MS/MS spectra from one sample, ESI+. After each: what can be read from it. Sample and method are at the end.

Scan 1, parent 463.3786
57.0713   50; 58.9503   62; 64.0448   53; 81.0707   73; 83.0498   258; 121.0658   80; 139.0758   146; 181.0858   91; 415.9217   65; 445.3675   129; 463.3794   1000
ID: Tentative composition C29H51O4+. RT = 358 s.
Possible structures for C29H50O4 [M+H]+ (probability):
- 0.39 Alpha-Tocospiro A, CC(=O)C1(O)C(C)=C(C)C(=O)C12CCC(C)(CCCC(C)CCCC(C)CCCC(C)C)O2
- 0.04 CC1=C2CCC(C)(CCCC(C)CCCC(C)CCCC(C)C)OC23OC3(C)C(C)(O)C1=O
- 0.04 (3beta,22R,23R,24S)-3,22,23-Trihydroxystigmastan-6-one, CCC(C(C)C)C(O)C(O)C(C)C1CCC2C3CC(=O)C4CC(O)CCC4(C)C3CCC12C
- 0.53 other
Fragment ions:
- 463.3794 C29H51O4+ (precursor)
- 445.3675 C29H49O3+ (loss of H2O)
- 181.0858 C10H13O3+
- 139.0758 C8H11O2+
- 121.0658 C8H9O+
- 83.0498 C5H7O+
- 81.0707 C6H9+

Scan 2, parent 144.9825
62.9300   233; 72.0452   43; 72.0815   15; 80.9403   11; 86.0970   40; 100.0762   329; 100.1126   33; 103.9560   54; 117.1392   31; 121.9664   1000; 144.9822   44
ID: Not annotated. RT = 372 s

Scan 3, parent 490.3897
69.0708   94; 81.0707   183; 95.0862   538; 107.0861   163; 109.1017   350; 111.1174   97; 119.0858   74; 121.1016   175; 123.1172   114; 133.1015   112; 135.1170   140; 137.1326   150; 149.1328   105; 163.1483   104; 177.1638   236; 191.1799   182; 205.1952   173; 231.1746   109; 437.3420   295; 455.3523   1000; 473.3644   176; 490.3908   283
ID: Ion formula C30H52NO4+; adduct and structure open. RT = 378 s.
Fragment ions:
- 490.3908 C30H52NO4+ (precursor)
- 473.3644 C30H49O4+ (loss of NH3)
- 455.3523 C30H47O3+ (loss of H2O + NH3)
- 437.3420 C30H45O2+ (loss of 2 H2O + NH3)
- 231.1746 C16H23O+
- 205.1952 C15H25+
- 191.1799 C14H23+
- 177.1638 C13H21+
- 163.1483 C12H19+
- 149.1328 C11H17+
- 137.1326 C10H17+
- 135.1170 C10H15+
- 133.1015 C10H13+
- 123.1172 C9H15+
- 121.1016 C9H13+
- 119.0858 C9H11+
- 111.1174 C8H15+
- 109.1017 C8H13+
- 107.0861 C8H11+
- 95.0862 C7H11+
- 81.0707 C6H9+
- 69.0708 C5H9+

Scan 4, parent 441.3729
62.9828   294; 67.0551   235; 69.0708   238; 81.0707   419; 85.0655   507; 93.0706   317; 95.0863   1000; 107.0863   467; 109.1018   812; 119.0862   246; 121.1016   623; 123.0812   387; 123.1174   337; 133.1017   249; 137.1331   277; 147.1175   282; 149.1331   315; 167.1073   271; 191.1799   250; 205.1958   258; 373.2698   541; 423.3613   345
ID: [M+H]+ of C30H48O2. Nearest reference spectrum 22-Hydoxy-2-hopen-1-one, CC(C)(O)C1CCC2(C)C1CCC1(C)C2CCC2C3(C)C(=O)C=CC(C)(C)C3CCC21C; the fit is partial, so an isomer is as likely. The spectrum does not separate it from 11-oxo-alpha-amyrin (CC1CCC2(C)CCC3(C)C(=CC(=O)C4C5(C)CCC(O)C(C)(C)C5CCC43C)C2C1C). RT = 382 s.
Fragment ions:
- 191.1799 C14H23+
- 149.1331 C11H17+
- 147.1175 C11H15+
- 137.1331 C10H17+
- 133.1017 C10H13+
- 123.1174 C9H15+
- 123.0812 C8H11O+
- 121.1016 C9H13+
- 119.0862 C9H11+
- 109.1018 C8H13+
- 107.0863 C8H11+
- 95.0863 C7H11+
- 93.0706 C7H9+
- 81.0707 C6H9+
- 69.0708 C5H9+
- 67.0551 C5H7+

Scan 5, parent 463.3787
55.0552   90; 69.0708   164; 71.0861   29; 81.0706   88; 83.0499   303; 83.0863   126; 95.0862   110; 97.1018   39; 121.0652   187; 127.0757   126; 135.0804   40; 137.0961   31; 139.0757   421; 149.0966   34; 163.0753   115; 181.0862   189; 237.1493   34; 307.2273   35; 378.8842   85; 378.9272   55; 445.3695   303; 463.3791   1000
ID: Ion formula C29H51O4+; adduct and structure open. RT = 355 s.
Fragment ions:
- 463.3791 C29H51O4+ (precursor)
- 445.3695 C29H49O3+ (loss of H2O)
- 307.2273 C19H31O3+
- 237.1493 C14H21O3+
- 181.0862 C10H13O3+
- 163.0753 C10H11O2+
- 149.0966 C10H13O+
- 139.0757 C8H11O2+
- 137.0961 C9H13O+
- 135.0804 C9H11O+
- 127.0757 C7H11O2+
- 121.0652 C8H9O+
- 97.1018 C7H13+
- 95.0862 C7H11+
- 83.0863 C6H11+
- 83.0499 C5H7O+
- 81.0706 C6H9+
- 71.0861 C5H11+
- 69.0708 C5H9+
- 55.0552 C4H7+

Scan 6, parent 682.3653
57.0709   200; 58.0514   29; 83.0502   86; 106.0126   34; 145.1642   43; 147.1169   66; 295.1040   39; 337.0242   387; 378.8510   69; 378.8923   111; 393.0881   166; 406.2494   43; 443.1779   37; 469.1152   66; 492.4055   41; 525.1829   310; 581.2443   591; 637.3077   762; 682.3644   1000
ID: No confident match or formula. RT = 363 s

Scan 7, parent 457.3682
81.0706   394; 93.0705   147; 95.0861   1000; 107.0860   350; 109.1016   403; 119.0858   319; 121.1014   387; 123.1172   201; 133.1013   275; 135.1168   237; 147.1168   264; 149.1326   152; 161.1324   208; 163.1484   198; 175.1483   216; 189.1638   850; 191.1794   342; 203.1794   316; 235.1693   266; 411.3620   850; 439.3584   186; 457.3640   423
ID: Ion formula C30H49O3+; adduct and structure open. RT = 370 s.
Fragment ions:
- 457.3640 C30H49O3+ (precursor)
- 439.3584 C30H47O2+ (loss of H2O)
- 411.3620 C29H47O+ (loss of CH2O2)
- 235.1693 C15H23O2+
- 203.1794 C15H23+
- 191.1794 C14H23+
- 189.1638 C14H21+
- 175.1483 C13H19+
- 163.1484 C12H19+
- 161.1324 C12H17+
- 149.1326 C11H17+
- 147.1168 C11H15+
- 135.1168 C10H15+
- 133.1013 C10H13+
- 123.1172 C9H15+
- 121.1014 C9H13+
- 119.0858 C9H11+
- 109.1016 C8H13+
- 107.0860 C8H11+
- 95.0861 C7H11+
- 93.0705 C7H9+
- 81.0706 C6H9+

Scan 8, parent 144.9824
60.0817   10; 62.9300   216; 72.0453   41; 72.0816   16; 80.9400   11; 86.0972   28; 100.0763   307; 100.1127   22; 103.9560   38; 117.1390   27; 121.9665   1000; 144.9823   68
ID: Unassigned. RT = 357 s

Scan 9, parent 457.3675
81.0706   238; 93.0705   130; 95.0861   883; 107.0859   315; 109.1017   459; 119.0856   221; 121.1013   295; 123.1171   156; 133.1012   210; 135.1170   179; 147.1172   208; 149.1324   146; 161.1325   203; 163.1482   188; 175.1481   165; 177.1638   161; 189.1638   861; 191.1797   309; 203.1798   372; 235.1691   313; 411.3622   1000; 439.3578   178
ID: Ion formula C30H49O3+; adduct and structure open. RT = 373 s.
Fragment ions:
- 439.3578 C30H47O2+ (loss of H2O)
- 411.3622 C29H47O+ (loss of CH2O2)
- 235.1691 C15H23O2+
- 203.1798 C15H23+
- 191.1797 C14H23+
- 189.1638 C14H21+
- 177.1638 C13H21+
- 175.1481 C13H19+
- 163.1482 C12H19+
- 161.1325 C12H17+
- 149.1324 C11H17+
- 147.1172 C11H15+
- 135.1170 C10H15+
- 133.1012 C10H13+
- 123.1171 C9H15+
- 121.1013 C9H13+
- 119.0856 C9H11+
- 109.1017 C8H13+
- 107.0859 C8H11+
- 95.0861 C7H11+
- 93.0705 C7H9+
- 81.0706 C6H9+

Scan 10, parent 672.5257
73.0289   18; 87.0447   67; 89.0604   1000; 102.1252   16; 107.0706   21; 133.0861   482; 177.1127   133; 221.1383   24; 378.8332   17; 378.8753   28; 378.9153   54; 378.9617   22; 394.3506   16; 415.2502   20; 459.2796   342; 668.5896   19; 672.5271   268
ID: C34H74NO11+; most likely C34H70O11 as [M+NH4]+. No structure assigned. Likely class: Organooxygen compounds. RT = 361 s.
Possible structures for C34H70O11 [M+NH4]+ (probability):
- 0.28 CCCCCCCCCCCCCCOCCOCCOCCOCCOCCOCCOCCOCCOCCOCCO
- 0.05 CCCCCCCCCCCCC(C)OCCOCCOCCOCCOCCOCCOCCOCCOCCOCCO (in silico)
- 0.67 other
Fragment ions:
- 672.5271 C34H74NO11+ (precursor)
- 177.1127 C8H17O4+
- 133.0861 C6H13O3+
- 89.0604 C4H9O2+
- 87.0447 C4H7O2+

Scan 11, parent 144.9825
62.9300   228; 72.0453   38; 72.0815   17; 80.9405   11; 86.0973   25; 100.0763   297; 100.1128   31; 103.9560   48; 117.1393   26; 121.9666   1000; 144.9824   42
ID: No annotation. RT = 375 s

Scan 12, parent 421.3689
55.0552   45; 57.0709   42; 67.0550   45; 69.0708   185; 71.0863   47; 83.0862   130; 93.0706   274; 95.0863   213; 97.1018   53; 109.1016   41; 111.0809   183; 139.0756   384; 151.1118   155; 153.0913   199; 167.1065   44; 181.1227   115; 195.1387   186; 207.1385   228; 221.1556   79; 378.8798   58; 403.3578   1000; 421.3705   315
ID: Ion formula C27H49O3+; adduct and structure open. RT = 381 s.
Fragment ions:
- 421.3705 C27H49O3+ (precursor)
- 403.3578 C27H47O2+ (loss of H2O)
- 207.1385 C13H19O2+
- 195.1387 C12H19O2+
- 181.1227 C11H17O2+
- 167.1065 C10H15O2+
- 153.0913 C9H13O2+
- 151.1118 C10H15O+
- 139.0756 C8H11O2+
- 111.0809 C7H11O+
- 109.1016 C8H13+
- 97.1018 C7H13+
- 95.0863 C7H11+
- 93.0706 C7H9+
- 83.0862 C6H11+
- 71.0863 C5H11+
- 69.0708 C5H9+
- 67.0550 C5H7+
- 57.0709 C4H9+
- 55.0552 C4H7+

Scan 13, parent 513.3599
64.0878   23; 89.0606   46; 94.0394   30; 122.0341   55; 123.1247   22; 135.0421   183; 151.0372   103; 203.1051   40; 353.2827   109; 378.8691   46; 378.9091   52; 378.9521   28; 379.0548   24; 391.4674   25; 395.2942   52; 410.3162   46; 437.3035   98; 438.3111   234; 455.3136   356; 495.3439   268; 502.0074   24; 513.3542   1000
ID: No confident match or formula. RT = 384 s

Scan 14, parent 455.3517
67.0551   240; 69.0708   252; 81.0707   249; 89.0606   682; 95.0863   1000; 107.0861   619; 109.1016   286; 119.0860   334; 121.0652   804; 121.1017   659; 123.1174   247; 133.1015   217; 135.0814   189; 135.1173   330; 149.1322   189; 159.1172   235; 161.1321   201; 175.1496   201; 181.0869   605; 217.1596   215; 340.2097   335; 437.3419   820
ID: Ion formula C30H47O3+; adduct and structure open. RT = 357 s.
Fragment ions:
- 437.3419 C30H45O2+ (loss of H2O)
- 217.1596 C15H21O+
- 181.0869 C10H13O3+
- 175.1496 C13H19+
- 161.1321 C12H17+
- 159.1172 C12H15+
- 149.1322 C11H17+
- 135.1173 C10H15+
- 135.0814 C9H11O+
- 133.1015 C10H13+
- 123.1174 C9H15+
- 121.1017 C9H13+
- 121.0652 C8H9O+
- 119.0860 C9H11+
- 109.1016 C8H13+
- 107.0861 C8H11+
- 95.0863 C7H11+
- 81.0707 C6H9+
- 69.0708 C5H9+
- 67.0551 C5H7+

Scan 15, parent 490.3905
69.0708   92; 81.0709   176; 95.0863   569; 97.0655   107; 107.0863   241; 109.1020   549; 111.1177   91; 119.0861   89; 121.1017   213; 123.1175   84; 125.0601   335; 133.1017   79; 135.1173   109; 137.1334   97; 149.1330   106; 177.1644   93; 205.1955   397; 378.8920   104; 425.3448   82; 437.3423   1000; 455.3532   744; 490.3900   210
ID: C30H52NO4+; most likely C30H48O4 as [M+NH4]+. No structure assigned. RT = 372 s.
Fragment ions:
- 490.3900 C30H52NO4+ (precursor)
- 455.3532 C30H47O3+ (loss of H2O + NH3)
- 437.3423 C30H45O2+ (loss of 2 H2O + NH3)
- 205.1955 C15H25+
- 177.1644 C13H21+
- 149.1330 C11H17+
- 137.1334 C10H17+
- 135.1173 C10H15+
- 133.1017 C10H13+
- 125.0601 C7H9O2+
- 123.1175 C9H15+
- 121.1017 C9H13+
- 119.0861 C9H11+
- 111.1177 C8H15+
- 109.1020 C8H13+
- 107.0863 C8H11+
- 97.0655 C6H9O+
- 95.0863 C7H11+
- 81.0709 C6H9+
- 69.0708 C5H9+

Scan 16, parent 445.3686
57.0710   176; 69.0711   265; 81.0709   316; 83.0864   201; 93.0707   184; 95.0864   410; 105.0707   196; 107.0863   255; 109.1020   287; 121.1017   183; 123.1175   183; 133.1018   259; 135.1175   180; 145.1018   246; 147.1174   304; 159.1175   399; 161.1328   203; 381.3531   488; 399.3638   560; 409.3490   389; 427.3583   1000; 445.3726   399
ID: Level 3: related to the [M+H-H2O]+ ion of cholestan-6-oxo-3,5-diol (LMST01010126), CC(C)CCCC(C)C1CCC2C3CC(=O)C4(O)CC(O)CCC4(C)C3CCC12C, with +C2H4O (+44.0262 Da). That gives C29H49O3+. The link is tentative. RT = 362 s.
Fragment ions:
- 445.3726 C29H49O3+ (precursor)
- 427.3583 C29H47O2+ (loss of H2O)
- 409.3490 C29H45O+ (loss of 2 H2O)
- 161.1328 C12H17+
- 159.1175 C12H15+
- 147.1174 C11H15+
- 145.1018 C11H13+
- 135.1175 C10H15+
- 133.1018 C10H13+
- 123.1175 C9H15+
- 121.1017 C9H13+
- 109.1020 C8H13+
- 107.0863 C8H11+
- 105.0707 C8H9+
- 95.0864 C7H11+
- 93.0707 C7H9+
- 83.0864 C6H11+
- 81.0709 C6H9+
- 69.0711 C5H9+
- 57.0710 C4H9+

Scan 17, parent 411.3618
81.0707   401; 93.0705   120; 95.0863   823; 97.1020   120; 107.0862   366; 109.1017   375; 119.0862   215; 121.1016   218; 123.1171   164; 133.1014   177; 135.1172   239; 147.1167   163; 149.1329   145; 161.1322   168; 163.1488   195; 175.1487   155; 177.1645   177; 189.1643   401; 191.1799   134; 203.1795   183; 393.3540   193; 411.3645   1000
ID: Ion formula C29H47O+; adduct and structure open. RT = 373 s.
Fragment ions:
- 411.3645 C29H47O+ (precursor)
- 393.3540 C29H45+ (loss of H2O)
- 203.1795 C15H23+
- 191.1799 C14H23+
- 189.1643 C14H21+
- 177.1645 C13H21+
- 175.1487 C13H19+
- 163.1488 C12H19+
- 161.1322 C12H17+
- 149.1329 C11H17+
- 147.1167 C11H15+
- 135.1172 C10H15+
- 133.1014 C10H13+
- 123.1171 C9H15+
- 121.1016 C9H13+
- 119.0862 C9H11+
- 109.1017 C8H13+
- 107.0862 C8H11+
- 97.1020 C7H13+
- 95.0863 C7H11+
- 93.0705 C7H9+
- 81.0707 C6H9+

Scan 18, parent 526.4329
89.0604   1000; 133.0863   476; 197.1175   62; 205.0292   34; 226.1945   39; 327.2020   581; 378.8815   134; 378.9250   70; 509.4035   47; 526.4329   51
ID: C27H60NO8+; most likely C27H56O8 as [M+NH4]+. No structure assigned. RT = 357 s.
Possible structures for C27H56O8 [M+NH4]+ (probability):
- 0.19 CCCCCCCCCCCCCOCCOCCOCCOCCOCCOCCOCCO
- 0.10 CCCCCCCCCCCC(C)OCCOCCOCCOCCOCCOCCOCCO (in silico)
- 0.71 other
Fragment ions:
- 526.4329 C27H60NO8+ (precursor)
- 327.2020 C14H31O8+
- 197.1175 C11H17O3+

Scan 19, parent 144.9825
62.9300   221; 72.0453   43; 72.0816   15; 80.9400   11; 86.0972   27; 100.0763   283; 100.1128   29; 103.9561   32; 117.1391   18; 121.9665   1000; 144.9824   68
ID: No annotation. RT = 369 s

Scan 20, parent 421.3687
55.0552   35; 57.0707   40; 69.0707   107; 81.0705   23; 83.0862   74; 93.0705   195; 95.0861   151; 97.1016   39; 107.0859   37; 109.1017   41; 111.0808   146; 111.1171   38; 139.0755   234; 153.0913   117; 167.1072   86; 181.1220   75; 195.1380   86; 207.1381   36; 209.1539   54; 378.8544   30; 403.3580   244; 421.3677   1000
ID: Ion formula C27H49O3+; adduct and structure open. RT = 373 s.
Fragment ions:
- 421.3677 C27H49O3+ (precursor)
- 403.3580 C27H47O2+ (loss of H2O)
- 209.1539 C13H21O2+
- 207.1381 C13H19O2+
- 195.1380 C12H19O2+
- 181.1220 C11H17O2+
- 167.1072 C10H15O2+
- 153.0913 C9H13O2+
- 139.0755 C8H11O2+
- 111.1171 C8H15+
- 111.0808 C7H11O+
- 109.1017 C8H13+
- 107.0859 C8H11+
- 97.1016 C7H13+
- 95.0861 C7H11+
- 93.0705 C7H9+
- 83.0862 C6H11+
- 81.0705 C6H9+
- 69.0707 C5H9+
- 57.0707 C4H9+
- 55.0552 C4H7+

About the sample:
Organism: Euonymus indicus
Instrument: Q Exactive
Sample: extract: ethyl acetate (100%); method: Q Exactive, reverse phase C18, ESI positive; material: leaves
Title: sdiv ecometabolomics toydataset
Repository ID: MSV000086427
